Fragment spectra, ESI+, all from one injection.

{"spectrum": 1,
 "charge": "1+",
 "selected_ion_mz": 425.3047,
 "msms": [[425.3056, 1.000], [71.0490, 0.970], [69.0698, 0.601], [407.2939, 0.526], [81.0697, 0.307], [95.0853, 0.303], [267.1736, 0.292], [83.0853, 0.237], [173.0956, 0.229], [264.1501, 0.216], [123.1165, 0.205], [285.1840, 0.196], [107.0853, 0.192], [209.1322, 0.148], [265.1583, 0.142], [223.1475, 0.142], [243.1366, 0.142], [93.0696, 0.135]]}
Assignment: Composition C28H41O3+; not identified further. Likely class: Steroids and steroid derivatives. tR 413 s.
Peak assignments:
- 69.0698: C5H9+
- 71.0490: C4H7O+
- 81.0697: C6H9+
- 83.0853: C6H11+
- 93.0696: C7H9+
- 95.0853: C7H11+
- 107.0853: C8H11+
- 123.1165: C9H15+
- 173.0956: C12H13O+
- 209.1322: C16H17+
- 223.1475: C17H19+
- 243.1366: C16H19O2+ (C12H22O lost)
- 264.1501: C19H20O+•
- 265.1583: C19H21O+ (C9H20O2 lost)
- 267.1736: C19H23O+ (C9H18O2 lost)
- 285.1840: C19H25O2+ (C9H16O lost)
- 407.2939: C28H39O2+ (H2O lost)
- 425.3056: precursor

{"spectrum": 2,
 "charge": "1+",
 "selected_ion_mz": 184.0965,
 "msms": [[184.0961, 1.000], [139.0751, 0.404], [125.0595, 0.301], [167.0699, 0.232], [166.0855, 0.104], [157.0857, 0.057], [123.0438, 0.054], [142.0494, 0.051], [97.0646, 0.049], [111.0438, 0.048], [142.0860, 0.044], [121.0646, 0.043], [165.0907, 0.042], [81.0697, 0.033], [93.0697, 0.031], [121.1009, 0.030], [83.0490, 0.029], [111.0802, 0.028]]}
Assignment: Ion C9H14NO3+, likely [M+H]+ of C9H13NO3; structure open. tR 416 s.
Peak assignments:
- 81.0697: C6H9+ (C3H5NO3 lost)
- 83.0490: C5H7O+ (C4H7NO2 lost)
- 93.0697: C7H9+ (C2H5NO3 lost)
- 97.0646: C6H9O+ (C3H5NO2 lost)
- 111.0438: C6H7O2+ (C3H7NO lost)
- 111.0802: C7H11O+ (C2H3NO2 lost)
- 121.0646: C8H9O+ (CH5NO2 lost)
- 123.0438: C7H7O2+ (C2H7NO lost)
- 125.0595: C7H9O2+ (C2H5NO lost)
- 139.0751: C8H11O2+ (CH3NO lost)
- 142.0494: C6H8NO3+ (C3H6 lost)
- 142.0860: C7H12NO2+ (C2H2O lost)
- 157.0857: C8H13O3+ (HCN lost)
- 166.0855: C9H12NO2+ (H2O lost)
- 167.0699: C9H11O3+ (NH3 lost)
- 184.0961: precursor
Possible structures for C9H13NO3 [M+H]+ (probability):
- 3-Aipta, CC(=O)C1=C(O)C(C(C)C)NC1=O: 0.15
- other: 0.85

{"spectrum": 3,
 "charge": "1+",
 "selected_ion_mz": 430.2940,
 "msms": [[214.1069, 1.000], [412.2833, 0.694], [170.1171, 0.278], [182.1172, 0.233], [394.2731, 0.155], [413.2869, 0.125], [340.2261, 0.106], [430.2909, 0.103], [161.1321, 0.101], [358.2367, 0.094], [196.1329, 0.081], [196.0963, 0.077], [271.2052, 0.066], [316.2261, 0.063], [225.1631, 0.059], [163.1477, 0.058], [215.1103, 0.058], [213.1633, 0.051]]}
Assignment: Level 2: C26H39NO4 | [M+H]+ | CCC(C)c1c(O)c(C(=O)C2C3C(C)CC(C)CC3C=CC2C2(C)OC2C)c(O)n1C. tR 416 s.
Peak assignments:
- 161.1321: C12H17+
- 163.1477: C12H19+
- 170.1171: C9H16NO2+ from *c1c(O)c(C(C)CC)n(C)c1O
- 182.1172: C10H16NO2+
- 196.0963: C10H14NO3+ from *C(=O)c1c(O)c(C(C)CC)n(C)c1O
- 196.1329: C11H18NO2+
- 213.1633: C16H21+
- 214.1069: C10H16NO4+
- 225.1631: C17H21+
- 316.2261: C20H30NO2+ (C6H10O2 lost)
- 340.2261: C22H30NO2+ (C4H10O2 lost)
- 358.2367: C22H32NO3+ from *C1C=CC2CC(C)CC(C)C2C1C(=O)c1c(O)c(C(C)CC)n(C)c1O
- 394.2731: C26H36NO2+ (2 H2O lost)
- 412.2833: C26H38NO3+ (H2O lost)
- 430.2909: precursor

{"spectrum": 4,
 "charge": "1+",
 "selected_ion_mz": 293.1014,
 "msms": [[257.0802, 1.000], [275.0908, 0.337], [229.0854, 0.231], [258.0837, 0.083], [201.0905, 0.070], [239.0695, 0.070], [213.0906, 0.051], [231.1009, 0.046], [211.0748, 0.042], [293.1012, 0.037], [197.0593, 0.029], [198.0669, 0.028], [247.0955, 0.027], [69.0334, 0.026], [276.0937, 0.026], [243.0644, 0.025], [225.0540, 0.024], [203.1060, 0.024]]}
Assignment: [M+H]+, C15H16O6, COc1cc(O)c2c(c1)C1=CC(O)C(O)CC1(C)OC2=O, Altenuene [level 2]. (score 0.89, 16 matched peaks). tR 417 s.
Peak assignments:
- 69.0334: C4H5O+
- 197.0593: C13H9O2+ (C2H8O4 lost)
- 201.0905: C13H13O2+ (C2H4O4 lost)
- 203.1060: C13H15O2+ (C2H2O4 lost)
- 211.0748: C14H11O2+ (CH6O4 lost)
- 213.0906: C14H13O2+ (CH4O4 lost)
- 225.0540: C14H9O3+ (CH8O3 lost)
- 229.0854: C14H13O3+ (CH2O2 + H2O lost)
- 231.1009: C14H15O3+ (CH2O3 lost)
- 239.0695: C15H11O3+ (3 H2O lost)
- 257.0802: C15H13O4+ (2 H2O lost)
- 275.0908: C15H15O5+ (H2O lost)
- 293.1012: precursor

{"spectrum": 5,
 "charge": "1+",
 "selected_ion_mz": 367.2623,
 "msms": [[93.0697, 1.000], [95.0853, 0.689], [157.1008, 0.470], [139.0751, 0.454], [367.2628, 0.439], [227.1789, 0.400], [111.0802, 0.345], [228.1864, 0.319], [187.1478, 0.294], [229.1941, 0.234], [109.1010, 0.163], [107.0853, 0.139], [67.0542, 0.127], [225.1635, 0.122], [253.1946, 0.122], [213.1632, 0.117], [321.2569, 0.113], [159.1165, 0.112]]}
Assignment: Composition C25H35O2+; not identified further. tR 419 s.
Peak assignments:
- 67.0542: C5H7+
- 93.0697: C7H9+
- 95.0853: C7H11+
- 107.0853: C8H11+
- 109.1010: C8H13+
- 111.0802: C7H11O+
- 139.0751: C8H11O2+
- 157.1008: C12H13+
- 159.1165: C12H15+
- 187.1478: C14H19+ (C11H16O2 lost)
- 213.1632: C16H21+ (C9H14O2 lost)
- 225.1635: C17H21+ (C8H14O2 lost)
- 227.1789: C17H23+ (C8H12O2 lost)
- 228.1864: C17H24+•
- 229.1941: C17H25+ (C8H10O2 lost)
- 253.1946: C19H25+ (C6H10O2 lost)
- 321.2569: C24H33+ (CH2O2 lost)
- 367.2628: precursor

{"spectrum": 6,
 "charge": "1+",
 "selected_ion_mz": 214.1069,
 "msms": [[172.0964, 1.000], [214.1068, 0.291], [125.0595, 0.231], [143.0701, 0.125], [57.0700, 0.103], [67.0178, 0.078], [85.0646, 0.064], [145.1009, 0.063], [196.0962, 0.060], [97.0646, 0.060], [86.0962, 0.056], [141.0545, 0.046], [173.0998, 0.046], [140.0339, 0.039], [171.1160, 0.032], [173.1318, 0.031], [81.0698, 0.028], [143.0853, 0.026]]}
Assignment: Composition C10H16NO4+; not identified further. tR 420 s.
Peak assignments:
- 57.0700: C4H9+ (C6H7NO4 lost)
- 67.0178: C4H3O+ (C6H13NO3 lost)
- 85.0646: C5H9O+ (C5H7NO3 lost)
- 86.0962: C5H12N+ (C5H4O4 lost)
- 97.0646: C6H9O+ (C4H7NO3 lost)
- 125.0595: C7H9O2+ (C3H7NO2 lost)
- 141.0545: C7H9O3+ (C3H7NO lost)
- 143.0701: C7H11O3+ (C3H5NO lost)
- 172.0964: C8H14NO3+ (C2H2O lost)
- 196.0962: C10H14NO3+ (H2O lost)
- 214.1068: precursor

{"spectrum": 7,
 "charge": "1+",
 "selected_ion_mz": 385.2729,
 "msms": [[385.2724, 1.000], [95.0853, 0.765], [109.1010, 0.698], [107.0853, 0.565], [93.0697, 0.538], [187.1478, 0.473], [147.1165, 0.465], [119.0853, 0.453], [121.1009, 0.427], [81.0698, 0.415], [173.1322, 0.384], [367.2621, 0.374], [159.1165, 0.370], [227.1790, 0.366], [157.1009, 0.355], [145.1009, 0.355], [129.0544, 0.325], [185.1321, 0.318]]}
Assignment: Composition C25H37O3+; not identified further. tR 420 s.
Peak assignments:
- 81.0698: C6H9+
- 93.0697: C7H9+
- 95.0853: C7H11+
- 107.0853: C8H11+
- 109.1010: C8H13+
- 119.0853: C9H11+
- 121.1009: C9H13+
- 129.0544: C6H9O3+
- 145.1009: C11H13+
- 147.1165: C11H15+
- 157.1009: C12H13+
- 159.1165: C12H15+
- 173.1322: C13H17+
- 185.1321: C14H17+
- 187.1478: C14H19+ (C11H18O3 lost)
- 227.1790: C17H23+ (C8H14O3 lost)
- 367.2621: C25H35O2+ (H2O lost)
- 385.2724: precursor

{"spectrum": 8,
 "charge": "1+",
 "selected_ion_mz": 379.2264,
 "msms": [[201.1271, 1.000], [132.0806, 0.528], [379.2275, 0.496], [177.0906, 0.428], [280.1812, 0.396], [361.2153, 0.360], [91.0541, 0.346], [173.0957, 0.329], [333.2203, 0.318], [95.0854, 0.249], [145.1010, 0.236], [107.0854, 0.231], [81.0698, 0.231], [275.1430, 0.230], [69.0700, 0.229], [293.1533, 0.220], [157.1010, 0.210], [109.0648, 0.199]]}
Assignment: Composition C25H31O3+; not identified further. tR 421 s.
Peak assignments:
- 69.0700: C5H9+
- 81.0698: C6H9+
- 91.0541: C7H7+
- 95.0854: C7H11+
- 107.0854: C8H11+
- 109.0648: C7H9O+
- 145.1010: C11H13+
- 157.1010: C12H13+
- 173.0957: C12H13O+
- 177.0906: C11H13O2+
- 201.1271: C14H17O+ (C11H14O2 lost)
- 275.1430: C20H19O+ (C5H12O2 lost)
- 280.1812: C20H24O+•
- 293.1533: C20H21O2+ (C5H10O lost)
- 333.2203: C24H29O+ (CH2O2 lost)
- 361.2153: C25H29O2+ (H2O lost)
- 379.2275: precursor

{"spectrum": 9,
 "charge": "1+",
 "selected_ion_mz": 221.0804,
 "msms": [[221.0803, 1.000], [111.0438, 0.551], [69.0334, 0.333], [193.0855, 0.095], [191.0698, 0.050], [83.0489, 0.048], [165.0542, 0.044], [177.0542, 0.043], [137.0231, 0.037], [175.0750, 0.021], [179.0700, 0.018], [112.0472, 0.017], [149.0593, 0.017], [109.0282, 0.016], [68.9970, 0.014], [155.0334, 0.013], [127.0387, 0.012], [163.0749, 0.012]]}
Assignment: Composition C12H13O4+; not identified further. tR 421 s.
Peak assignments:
- 69.0334: C4H5O+ (C8H8O3 lost)
- 83.0489: C5H7O+ (C7H6O3 lost)
- 111.0438: C6H7O2+ (C6H6O2 lost)
- 137.0231: C7H5O3+ (C5H8O lost)
- 165.0542: C9H9O3+ (C3H4O lost)
- 177.0542: C10H9O3+ (C2H4O lost)
- 191.0698: C11H11O3+ (CH2O lost)
- 193.0855: C11H13O3+ (CO lost)
- 221.0803: precursor

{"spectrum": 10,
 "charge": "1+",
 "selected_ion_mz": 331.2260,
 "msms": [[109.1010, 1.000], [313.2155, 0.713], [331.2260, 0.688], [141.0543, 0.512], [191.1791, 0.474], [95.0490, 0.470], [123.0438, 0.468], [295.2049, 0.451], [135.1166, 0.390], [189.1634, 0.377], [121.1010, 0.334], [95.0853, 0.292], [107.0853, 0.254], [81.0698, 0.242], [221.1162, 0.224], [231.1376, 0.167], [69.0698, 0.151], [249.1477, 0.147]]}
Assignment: Composition C21H31O3+; not identified further. tR 422 s.
Peak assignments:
- 69.0698: C5H9+
- 81.0698: C6H9+
- 95.0490: C6H7O+
- 95.0853: C7H11+
- 107.0853: C8H11+
- 109.1010: C8H13+
- 121.1010: C9H13+
- 123.0438: C7H7O2+
- 135.1166: C10H15+ (C11H16O3 lost)
- 141.0543: C7H9O3+ (C14H22 lost)
- 189.1634: C14H21+ (C7H10O3 lost)
- 191.1791: C14H23+ (C7H8O3 lost)
- 221.1162: C13H17O3+ (C8H14 lost)
- 231.1376: C15H19O2+ (C6H12O lost)
- 249.1477: C15H21O3+ (C6H10 lost)
- 295.2049: C21H27O+ (2 H2O lost)
- 313.2155: C21H29O2+ (H2O lost)
- 331.2260: precursor

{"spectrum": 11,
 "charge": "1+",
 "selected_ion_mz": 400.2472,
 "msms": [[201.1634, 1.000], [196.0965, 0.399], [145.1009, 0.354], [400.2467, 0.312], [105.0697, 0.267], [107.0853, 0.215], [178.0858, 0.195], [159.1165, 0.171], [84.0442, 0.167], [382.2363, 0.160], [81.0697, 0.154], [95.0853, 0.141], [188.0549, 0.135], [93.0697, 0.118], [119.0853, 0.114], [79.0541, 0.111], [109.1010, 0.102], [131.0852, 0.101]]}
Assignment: C24H33NO4, seen as [M+H]+. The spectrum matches Altersetin, CC=CC=CC1C=CC2CC(C)CCC2C1(C)C(O)=C1C(=O)C(C(C)O)N=C1O (MSI level 2). Could also be CC=CC=CC1C=CC2CC(C)CCC2C1(C)C(=O)c1c(O)[nH]c(C(C)O)c1O. tR 422 s.
Peak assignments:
- 79.0541: C6H7+
- 81.0697: C6H9+
- 84.0442: C4H6NO+
- 93.0697: C7H9+
- 95.0853: C7H11+
- 105.0697: C8H9+
- 107.0853: C8H11+
- 109.1010: C8H13+
- 119.0853: C9H11+
- 131.0852: C10H11+
- 145.1009: C11H13+
- 159.1165: C12H15+
- 178.0858: C10H12NO2+
- 196.0965: C10H14NO3+
- 201.1634: C15H21+ (C9H13NO4 lost)
- 382.2363: C24H32NO3+ (H2O lost)
- 400.2467: precursor

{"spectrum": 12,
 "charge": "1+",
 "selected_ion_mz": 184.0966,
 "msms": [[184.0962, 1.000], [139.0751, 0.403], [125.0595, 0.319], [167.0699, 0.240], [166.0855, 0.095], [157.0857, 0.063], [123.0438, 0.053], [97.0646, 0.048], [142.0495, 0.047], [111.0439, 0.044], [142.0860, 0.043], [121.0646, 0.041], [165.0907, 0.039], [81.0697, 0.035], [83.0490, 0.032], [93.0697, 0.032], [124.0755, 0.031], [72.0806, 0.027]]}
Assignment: Ion C9H14NO3+, likely [M+H]+ of C9H13NO3; structure open. tR 426 s.
Peak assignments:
- 72.0806: C4H10N+ (C5H4O3 lost)
- 81.0697: C6H9+ (C3H5NO3 lost)
- 83.0490: C5H7O+ (C4H7NO2 lost)
- 93.0697: C7H9+ (C2H5NO3 lost)
- 97.0646: C6H9O+ (C3H5NO2 lost)
- 111.0439: C6H7O2+ (C3H7NO lost)
- 121.0646: C8H9O+ (CH5NO2 lost)
- 123.0438: C7H7O2+ (C2H7NO lost)
- 124.0755: C7H10NO+ (C2H4O2 lost)
- 125.0595: C7H9O2+ (C2H5NO lost)
- 139.0751: C8H11O2+ (CH3NO lost)
- 142.0495: C6H8NO3+ (C3H6 lost)
- 142.0860: C7H12NO2+ (C2H2O lost)
- 157.0857: C8H13O3+ (HCN lost)
- 166.0855: C9H12NO2+ (H2O lost)
- 167.0699: C9H11O3+ (NH3 lost)
- 184.0962: precursor
Possible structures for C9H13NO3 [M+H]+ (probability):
- 3-Aipta, CC(=O)C1=C(O)C(C(C)C)NC1=O: 0.15
- other: 0.85

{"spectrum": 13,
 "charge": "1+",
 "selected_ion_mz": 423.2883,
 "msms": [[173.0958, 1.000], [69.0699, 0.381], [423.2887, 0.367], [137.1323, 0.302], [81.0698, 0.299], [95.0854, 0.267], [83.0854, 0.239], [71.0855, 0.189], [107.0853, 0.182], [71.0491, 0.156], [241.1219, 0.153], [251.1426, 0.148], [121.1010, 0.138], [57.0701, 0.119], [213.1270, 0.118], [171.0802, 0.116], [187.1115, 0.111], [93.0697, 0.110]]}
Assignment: Composition C28H39O3+; not identified further. tR 426 s.
Peak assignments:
- 57.0701: C4H9+
- 69.0699: C5H9+
- 71.0491: C4H7O+
- 71.0855: C5H11+
- 81.0698: C6H9+
- 83.0854: C6H11+
- 93.0697: C7H9+
- 95.0854: C7H11+
- 107.0853: C8H11+
- 121.1010: C9H13+
- 137.1323: C10H17+
- 171.0802: C12H11O+
- 173.0958: C12H13O+
- 187.1115: C13H15O+
- 213.1270: C15H17O+
- 241.1219: C16H17O2+ (C12H22O lost)
- 251.1426: C18H19O+ (C10H20O2 lost)
- 423.2887: precursor

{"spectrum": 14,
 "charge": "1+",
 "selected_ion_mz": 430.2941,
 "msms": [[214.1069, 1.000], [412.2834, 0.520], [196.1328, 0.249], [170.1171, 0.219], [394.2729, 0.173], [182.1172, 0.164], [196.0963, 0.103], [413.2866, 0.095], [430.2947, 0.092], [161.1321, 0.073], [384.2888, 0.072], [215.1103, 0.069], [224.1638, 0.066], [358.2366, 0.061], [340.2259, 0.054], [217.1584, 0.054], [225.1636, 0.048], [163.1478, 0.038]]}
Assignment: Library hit: CCC(C)c1c(O)c(C(=O)C2C3C(C)CC(C)CC3C=CC2C2(C)OC2C)c(O)n1C; C26H39NO4; [M+H]+. tR 427 s.
Peak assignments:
- 161.1321: C12H17+
- 163.1478: C12H19+
- 170.1171: C9H16NO2+ from *c1c(O)c(C(C)CC)n(C)c1O
- 182.1172: C10H16NO2+
- 196.0963: C10H14NO3+ from *C(=O)c1c(O)c(C(C)CC)n(C)c1O
- 196.1328: C11H18NO2+
- 214.1069: C10H16NO4+
- 224.1638: C13H22NO2+
- 225.1636: C17H21+
- 340.2259: C22H30NO2+ (C4H10O2 lost)
- 358.2366: C22H32NO3+ from *C1C=CC2CC(C)CC(C)C2C1C(=O)c1c(O)c(C(C)CC)n(C)c1O
- 384.2888: C25H38NO2+ (CH2O2 lost)
- 394.2729: C26H36NO2+ (2 H2O lost)
- 412.2834: C26H38NO3+ (H2O lost)
- 430.2947: precursor

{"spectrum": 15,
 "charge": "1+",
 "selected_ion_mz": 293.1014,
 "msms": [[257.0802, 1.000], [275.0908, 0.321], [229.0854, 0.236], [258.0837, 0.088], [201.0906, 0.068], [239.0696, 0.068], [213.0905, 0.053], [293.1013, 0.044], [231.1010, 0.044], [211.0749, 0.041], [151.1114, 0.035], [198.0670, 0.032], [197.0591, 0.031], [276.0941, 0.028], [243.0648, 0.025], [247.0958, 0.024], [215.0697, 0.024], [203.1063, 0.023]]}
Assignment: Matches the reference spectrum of Altenuene. Formula C15H16O6, ion [M+H]+, structure COc1cc(O)c2c(c1)C1=CC(O)C(O)CC1(C)OC2=O. Stereochemistry is not determined. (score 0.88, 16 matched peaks). tR 427 s.
Peak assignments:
- 197.0591: C13H9O2+ (C2H8O4 lost)
- 201.0906: C13H13O2+ (C2H4O4 lost)
- 203.1063: C13H15O2+ (C2H2O4 lost)
- 211.0749: C14H11O2+ (CH6O4 lost)
- 213.0905: C14H13O2+ (CH4O4 lost)
- 215.0697: C13H11O3+ (C2H6O3 lost)
- 229.0854: C14H13O3+ (CH2O2 + H2O lost)
- 231.1010: C14H15O3+ (CH2O3 lost)
- 239.0696: C15H11O3+ (3 H2O lost)
- 257.0802: C15H13O4+ (2 H2O lost)
- 275.0908: C15H15O5+ (H2O lost)
- 293.1013: precursor

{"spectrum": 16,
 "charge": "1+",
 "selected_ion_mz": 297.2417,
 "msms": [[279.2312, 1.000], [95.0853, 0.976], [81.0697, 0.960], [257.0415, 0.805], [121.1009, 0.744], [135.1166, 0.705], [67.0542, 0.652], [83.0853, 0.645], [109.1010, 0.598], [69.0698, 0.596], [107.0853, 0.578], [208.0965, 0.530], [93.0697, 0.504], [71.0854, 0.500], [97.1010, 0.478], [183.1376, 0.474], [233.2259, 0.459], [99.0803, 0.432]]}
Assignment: Composition C18H33O3+; not identified further. tR 428 s.
Peak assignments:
- 67.0542: C5H7+
- 69.0698: C5H9+
- 71.0854: C5H11+
- 81.0697: C6H9+
- 83.0853: C6H11+
- 93.0697: C7H9+
- 95.0853: C7H11+
- 97.1010: C7H13+
- 99.0803: C6H11O+ (C12H22O2 lost)
- 107.0853: C8H11+ (C10H22O3 lost)
- 109.1010: C8H13+ (C10H20O3 lost)
- 121.1009: C9H13+ (C9H20O3 lost)
- 135.1166: C10H15+ (C8H18O3 lost)
- 183.1376: C11H19O2+ (C7H14O lost)
- 233.2259: C17H29+ (CH2O2 + H2O lost)
- 279.2312: C18H31O2+ (H2O lost)

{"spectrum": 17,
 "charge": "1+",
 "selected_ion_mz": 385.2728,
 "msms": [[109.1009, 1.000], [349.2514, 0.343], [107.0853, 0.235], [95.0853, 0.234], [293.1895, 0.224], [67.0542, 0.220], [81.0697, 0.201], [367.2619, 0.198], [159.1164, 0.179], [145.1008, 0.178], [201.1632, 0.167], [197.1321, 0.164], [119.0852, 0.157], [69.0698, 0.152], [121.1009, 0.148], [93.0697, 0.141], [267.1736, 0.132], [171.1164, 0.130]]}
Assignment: Composition C25H37O3+; not identified further. Likely class: Prenol lipids. tR 431 s.
Peak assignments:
- 67.0542: C5H7+
- 69.0698: C5H9+
- 81.0697: C6H9+
- 93.0697: C7H9+
- 95.0853: C7H11+
- 107.0853: C8H11+
- 109.1009: C8H13+
- 119.0852: C9H11+
- 121.1009: C9H13+
- 145.1008: C11H13+
- 159.1164: C12H15+
- 171.1164: C13H15+
- 197.1321: C15H17+ (C10H20O3 lost)
- 201.1632: C15H21+ (C10H16O3 lost)
- 267.1736: C19H23O+ (C6H14O2 lost)
- 349.2514: C25H33O+ (2 H2O lost)
- 367.2619: C25H35O2+ (H2O lost)

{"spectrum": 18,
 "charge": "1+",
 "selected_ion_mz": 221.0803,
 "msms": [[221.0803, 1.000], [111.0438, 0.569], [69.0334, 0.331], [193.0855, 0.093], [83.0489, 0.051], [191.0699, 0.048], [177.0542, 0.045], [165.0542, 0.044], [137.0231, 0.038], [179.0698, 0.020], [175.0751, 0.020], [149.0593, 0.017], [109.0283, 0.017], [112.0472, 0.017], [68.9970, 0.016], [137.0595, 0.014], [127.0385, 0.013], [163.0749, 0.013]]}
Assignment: Composition C12H13O4+; not identified further. tR 432 s.
Peak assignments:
- 69.0334: C4H5O+ (C8H8O3 lost)
- 83.0489: C5H7O+ (C7H6O3 lost)
- 111.0438: C6H7O2+ (C6H6O2 lost)
- 137.0231: C7H5O3+ (C5H8O lost)
- 165.0542: C9H9O3+ (C3H4O lost)
- 177.0542: C10H9O3+ (C2H4O lost)
- 191.0699: C11H11O3+ (CH2O lost)
- 193.0855: C11H13O3+ (CO lost)
- 221.0803: precursor

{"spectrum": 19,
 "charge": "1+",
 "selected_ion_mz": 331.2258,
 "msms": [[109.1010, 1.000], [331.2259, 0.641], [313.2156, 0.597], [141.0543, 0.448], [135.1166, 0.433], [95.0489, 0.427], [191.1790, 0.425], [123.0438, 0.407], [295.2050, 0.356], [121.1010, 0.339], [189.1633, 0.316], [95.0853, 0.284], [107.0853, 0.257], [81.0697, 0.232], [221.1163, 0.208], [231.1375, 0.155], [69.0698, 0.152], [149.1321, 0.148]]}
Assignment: Ion C21H31O3+, likely [M+H]+ of C21H30O3; structure open. tR 433 s.
Peak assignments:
- 69.0698: C5H9+
- 81.0697: C6H9+
- 95.0489: C6H7O+
- 95.0853: C7H11+
- 107.0853: C8H11+
- 109.1010: C8H13+
- 121.1010: C9H13+
- 123.0438: C7H7O2+
- 135.1166: C10H15+ (C11H16O3 lost)
- 141.0543: C7H9O3+ (C14H22 lost)
- 149.1321: C11H17+ (C10H14O3 lost)
- 189.1633: C14H21+ (C7H10O3 lost)
- 191.1790: C14H23+ (C7H8O3 lost)
- 221.1163: C13H17O3+ (C8H14 lost)
- 231.1375: C15H19O2+ (C6H12O lost)
- 295.2050: C21H27O+ (2 H2O lost)
- 313.2156: C21H29O2+ (H2O lost)
- 331.2259: precursor

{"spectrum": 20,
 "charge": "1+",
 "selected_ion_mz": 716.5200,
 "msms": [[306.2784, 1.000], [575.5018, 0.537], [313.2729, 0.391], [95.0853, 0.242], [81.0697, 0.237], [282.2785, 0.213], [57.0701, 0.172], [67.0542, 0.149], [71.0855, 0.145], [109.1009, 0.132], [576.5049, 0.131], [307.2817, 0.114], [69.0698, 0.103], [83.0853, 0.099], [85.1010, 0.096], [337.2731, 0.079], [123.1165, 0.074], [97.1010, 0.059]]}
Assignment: Lipid: PE 34:2 (C39H74NO8P, [M+H]+). tR 435 s.
Peak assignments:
- 57.0701: C4H9+
- 67.0542: C5H7+
- 69.0698: C5H9+
- 71.0855: C5H11+
- 81.0697: C6H9+
- 83.0853: C6H11+
- 85.1010: C6H13+
- 95.0853: C7H11+
- 97.1010: C7H13+
- 109.1009: C8H13+
- 123.1165: C9H15+
- 282.2785: C18H36NO+
- 306.2784: C20H36NO+
- 313.2729: C19H37O3+
- 337.2731: C21H37O3+
- 575.5018: C37H67O4+ (C2H8NO4P lost)

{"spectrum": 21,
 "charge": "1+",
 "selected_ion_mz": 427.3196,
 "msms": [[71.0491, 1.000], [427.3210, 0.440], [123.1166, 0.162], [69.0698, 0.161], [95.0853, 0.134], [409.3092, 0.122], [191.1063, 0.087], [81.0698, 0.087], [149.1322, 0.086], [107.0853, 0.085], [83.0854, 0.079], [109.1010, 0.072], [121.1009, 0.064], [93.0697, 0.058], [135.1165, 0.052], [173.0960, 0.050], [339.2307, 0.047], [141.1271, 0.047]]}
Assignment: Composition C28H43O3+; not identified further. tR 436 s.
Peak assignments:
- 69.0698: C5H9+
- 71.0491: C4H7O+
- 81.0698: C6H9+
- 83.0854: C6H11+
- 93.0697: C7H9+
- 95.0853: C7H11+
- 107.0853: C8H11+
- 109.1010: C8H13+
- 121.1009: C9H13+
- 123.1166: C9H15+
- 135.1165: C10H15+
- 141.1271: C9H17O+
- 149.1322: C11H17+
- 173.0960: C12H13O+
- 191.1063: C12H15O2+
- 339.2307: C23H31O2+ (C5H12O lost)
- 409.3092: C28H41O2+ (H2O lost)
- 427.3210: precursor

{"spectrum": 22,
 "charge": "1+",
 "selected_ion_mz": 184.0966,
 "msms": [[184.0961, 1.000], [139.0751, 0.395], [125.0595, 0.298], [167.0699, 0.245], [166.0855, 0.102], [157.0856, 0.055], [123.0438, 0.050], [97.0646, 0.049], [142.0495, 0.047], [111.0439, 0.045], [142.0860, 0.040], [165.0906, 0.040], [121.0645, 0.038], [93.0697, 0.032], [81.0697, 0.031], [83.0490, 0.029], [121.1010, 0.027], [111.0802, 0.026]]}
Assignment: Ion C9H14NO3+, likely [M+H]+ of C9H13NO3; structure open. tR 437 s.
Peak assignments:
- 81.0697: C6H9+ (C3H5NO3 lost)
- 83.0490: C5H7O+ (C4H7NO2 lost)
- 93.0697: C7H9+ (C2H5NO3 lost)
- 97.0646: C6H9O+ (C3H5NO2 lost)
- 111.0439: C6H7O2+ (C3H7NO lost)
- 111.0802: C7H11O+ (C2H3NO2 lost)
- 121.0645: C8H9O+ (CH5NO2 lost)
- 123.0438: C7H7O2+ (C2H7NO lost)
- 125.0595: C7H9O2+ (C2H5NO lost)
- 139.0751: C8H11O2+ (CH3NO lost)
- 142.0495: C6H8NO3+ (C3H6 lost)
- 142.0860: C7H12NO2+ (C2H2O lost)
- 157.0856: C8H13O3+ (HCN lost)
- 166.0855: C9H12NO2+ (H2O lost)
- 167.0699: C9H11O3+ (NH3 lost)
- 184.0961: precursor
Possible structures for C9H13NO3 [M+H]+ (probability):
- 3-Aipta, CC(=O)C1=C(O)C(C(C)C)NC1=O: 0.15
- other: 0.85

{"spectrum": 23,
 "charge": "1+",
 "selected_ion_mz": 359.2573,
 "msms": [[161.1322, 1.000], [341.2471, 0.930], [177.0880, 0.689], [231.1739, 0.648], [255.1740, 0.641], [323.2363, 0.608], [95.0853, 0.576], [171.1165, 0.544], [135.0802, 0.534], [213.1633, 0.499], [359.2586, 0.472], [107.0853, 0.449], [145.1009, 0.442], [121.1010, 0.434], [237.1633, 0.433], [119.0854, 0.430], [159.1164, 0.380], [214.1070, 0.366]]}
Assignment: Composition C23H35O3+; not identified further. tR 437 s.
Peak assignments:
- 95.0853: C7H11+
- 107.0853: C8H11+
- 119.0854: C9H11+
- 121.1010: C9H13+
- 135.0802: C9H11O+
- 145.1009: C11H13+
- 159.1164: C12H15+
- 161.1322: C12H17+ (C11H18O3 lost)
- 171.1165: C13H15+ (C10H20O3 lost)
- 213.1633: C16H21+ (C7H14O3 lost)
- 231.1739: C16H23O+ (C7H12O2 lost)
- 255.1740: C18H23O+ (C5H12O2 lost)
- 323.2363: C23H31O+ (2 H2O lost)
- 341.2471: C23H33O2+ (H2O lost)
- 359.2586: precursor
Possible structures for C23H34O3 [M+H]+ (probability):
- CC=C(C)C1C(C=CC=C(C)C(C)=O)C2CCC(C)(O)CC2C2OC21C: 0.07
- CCC1=CC2C3C(C)(C)C3(C)C(C)C(C)C2(O)C2C=C(C)C(=O)C2(O)C1: 0.05
- other: 0.88

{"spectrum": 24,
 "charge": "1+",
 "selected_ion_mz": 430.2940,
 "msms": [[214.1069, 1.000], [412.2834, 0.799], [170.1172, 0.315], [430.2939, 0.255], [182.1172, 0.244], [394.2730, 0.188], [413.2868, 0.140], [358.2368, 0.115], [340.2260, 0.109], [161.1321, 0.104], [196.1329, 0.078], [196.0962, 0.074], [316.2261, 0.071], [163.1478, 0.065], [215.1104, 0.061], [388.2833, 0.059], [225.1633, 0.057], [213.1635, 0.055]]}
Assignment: [M+H]+ of C26H39NO4; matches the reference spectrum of CCC(C)c1c(O)c(C(=O)C2C3C(C)CC(C)CC3C=CC2C2(C)OC2C)c(O)n1C. Isomers are not excluded. tR 437 s.
Peak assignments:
- 161.1321: C12H17+
- 163.1478: C12H19+
- 170.1172: C9H16NO2+ from *c1c(O)c(C(C)CC)n(C)c1O
- 182.1172: C10H16NO2+
- 196.0962: C10H14NO3+ from *C(=O)c1c(O)c(C(C)CC)n(C)c1O
- 196.1329: C11H18NO2+
- 213.1635: C16H21+
- 214.1069: C10H16NO4+
- 225.1633: C17H21+
- 316.2261: C20H30NO2+ (C6H10O2 lost)
- 340.2260: C22H30NO2+ (C4H10O2 lost)
- 358.2368: C22H32NO3+ from *C1C=CC2CC(C)CC(C)C2C1C(=O)c1c(O)c(C(C)CC)n(C)c1O
- 388.2833: C24H38NO3+ (C2H2O lost)
- 394.2730: C26H36NO2+ (2 H2O lost)
- 412.2834: C26H38NO3+ (H2O lost)
- 430.2939: precursor

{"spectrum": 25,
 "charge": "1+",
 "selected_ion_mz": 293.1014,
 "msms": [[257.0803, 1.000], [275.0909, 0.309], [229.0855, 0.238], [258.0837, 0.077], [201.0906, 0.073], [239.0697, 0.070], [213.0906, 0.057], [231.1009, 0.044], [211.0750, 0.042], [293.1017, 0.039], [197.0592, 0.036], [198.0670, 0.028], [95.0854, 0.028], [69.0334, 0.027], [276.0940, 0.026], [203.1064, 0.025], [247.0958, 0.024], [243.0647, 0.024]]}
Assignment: Neutral formula C15H16O6 ([M+H]+); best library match Altenuene, SMILES COc1cc(O)c2c(c1)C1=CC(O)C(O)CC1(C)OC2=O. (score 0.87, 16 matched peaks). tR 438 s.
Peak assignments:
- 69.0334: C4H5O+
- 197.0592: C13H9O2+ (C2H8O4 lost)
- 201.0906: C13H13O2+ (C2H4O4 lost)
- 203.1064: C13H15O2+ (C2H2O4 lost)
- 211.0750: C14H11O2+ (CH6O4 lost)
- 213.0906: C14H13O2+ (CH4O4 lost)
- 229.0855: C14H13O3+ (CH2O2 + H2O lost)
- 231.1009: C14H15O3+ (CH2O3 lost)
- 239.0697: C15H11O3+ (3 H2O lost)
- 257.0803: C15H13O4+ (2 H2O lost)
- 275.0909: C15H15O5+ (H2O lost)
- 293.1017: precursor

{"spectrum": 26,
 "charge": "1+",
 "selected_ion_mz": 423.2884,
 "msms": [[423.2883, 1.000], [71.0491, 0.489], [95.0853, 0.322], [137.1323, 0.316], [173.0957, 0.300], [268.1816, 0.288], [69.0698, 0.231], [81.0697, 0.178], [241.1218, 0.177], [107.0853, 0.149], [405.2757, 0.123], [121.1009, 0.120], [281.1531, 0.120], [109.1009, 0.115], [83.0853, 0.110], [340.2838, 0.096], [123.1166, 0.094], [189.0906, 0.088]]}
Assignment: Composition C28H39O3+; not identified further. tR 438 s.
Peak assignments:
- 69.0698: C5H9+
- 71.0491: C4H7O+
- 81.0697: C6H9+
- 83.0853: C6H11+
- 95.0853: C7H11+
- 107.0853: C8H11+
- 109.1009: C8H13+
- 121.1009: C9H13+
- 123.1166: C9H15+
- 137.1323: C10H17+
- 173.0957: C12H13O+
- 189.0906: C12H13O2+
- 241.1218: C16H17O2+ (C12H22O lost)
- 268.1816: C19H24O+•
- 281.1531: C19H21O2+ (C9H18O lost)
- 423.2883: precursor

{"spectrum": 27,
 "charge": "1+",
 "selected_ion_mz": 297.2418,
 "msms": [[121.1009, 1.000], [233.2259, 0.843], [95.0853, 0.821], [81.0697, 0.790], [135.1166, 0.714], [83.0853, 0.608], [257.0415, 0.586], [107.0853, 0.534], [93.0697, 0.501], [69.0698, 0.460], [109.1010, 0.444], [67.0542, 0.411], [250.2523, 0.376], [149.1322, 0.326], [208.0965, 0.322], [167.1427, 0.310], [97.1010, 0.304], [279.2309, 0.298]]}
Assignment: Composition C18H33O3+; not identified further. tR 438 s.
Peak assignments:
- 67.0542: C5H7+
- 69.0698: C5H9+
- 81.0697: C6H9+
- 83.0853: C6H11+
- 93.0697: C7H9+
- 95.0853: C7H11+
- 97.1010: C7H13+
- 107.0853: C8H11+ (C10H22O3 lost)
- 109.1010: C8H13+ (C10H20O3 lost)
- 121.1009: C9H13+ (C9H20O3 lost)
- 135.1166: C10H15+ (C8H18O3 lost)
- 149.1322: C11H17+ (C7H16O3 lost)
- 167.1427: C11H19O+ (C7H14O2 lost)
- 233.2259: C17H29+ (CH2O2 + H2O lost)
- 279.2309: C18H31O2+ (H2O lost)

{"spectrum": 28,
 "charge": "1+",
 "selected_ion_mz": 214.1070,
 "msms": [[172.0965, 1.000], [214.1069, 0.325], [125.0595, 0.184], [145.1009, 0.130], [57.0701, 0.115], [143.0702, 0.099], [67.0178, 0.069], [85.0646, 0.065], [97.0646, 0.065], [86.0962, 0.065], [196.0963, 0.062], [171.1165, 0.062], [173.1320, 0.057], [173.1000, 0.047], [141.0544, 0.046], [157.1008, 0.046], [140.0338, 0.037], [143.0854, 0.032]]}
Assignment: Composition C10H16NO4+; not identified further. tR 440 s.
Peak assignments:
- 57.0701: C4H9+ (C6H7NO4 lost)
- 67.0178: C4H3O+ (C6H13NO3 lost)
- 85.0646: C5H9O+ (C5H7NO3 lost)
- 86.0962: C5H12N+ (C5H4O4 lost)
- 97.0646: C6H9O+ (C4H7NO3 lost)
- 125.0595: C7H9O2+ (C3H7NO2 lost)
- 141.0544: C7H9O3+ (C3H7NO lost)
- 143.0702: C7H11O3+ (C3H5NO lost)
- 172.0965: C8H14NO3+ (C2H2O lost)
- 196.0963: C10H14NO3+ (H2O lost)
- 214.1069: precursor

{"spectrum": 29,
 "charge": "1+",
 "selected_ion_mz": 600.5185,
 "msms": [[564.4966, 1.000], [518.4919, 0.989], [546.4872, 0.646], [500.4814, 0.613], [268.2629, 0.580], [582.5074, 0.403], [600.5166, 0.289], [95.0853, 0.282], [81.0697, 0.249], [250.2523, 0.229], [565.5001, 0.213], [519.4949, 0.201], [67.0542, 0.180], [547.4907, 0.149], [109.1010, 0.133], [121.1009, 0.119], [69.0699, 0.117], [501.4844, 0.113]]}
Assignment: Ion C35H70NO6+, likely [M+H]+ of C35H69NO6; structure open. tR 441 s.
Peak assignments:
- 67.0542: C5H7+
- 69.0699: C5H9+
- 81.0697: C6H9+
- 95.0853: C7H11+
- 109.1010: C8H13+
- 121.1009: C9H13+
- 250.2523: C17H32N+
- 268.2629: C17H34NO+
- 500.4814: C34H62NO+ (CH8O5 lost)
- 518.4919: C34H64NO2+ (CH6O4 lost)
- 546.4872: C35H64NO3+ (3 H2O lost)
- 564.4966: C35H66NO4+ (2 H2O lost)
- 582.5074: C35H68NO5+ (H2O lost)
- 600.5166: precursor

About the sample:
Sample origin: Alternaria
Instrument: Q Exactive
Method: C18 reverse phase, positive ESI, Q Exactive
Time: 3 weeks
Extract: ethyl acetate
Material: fungal culture extract
Project: Chemical and Genetic Fungal Diversity
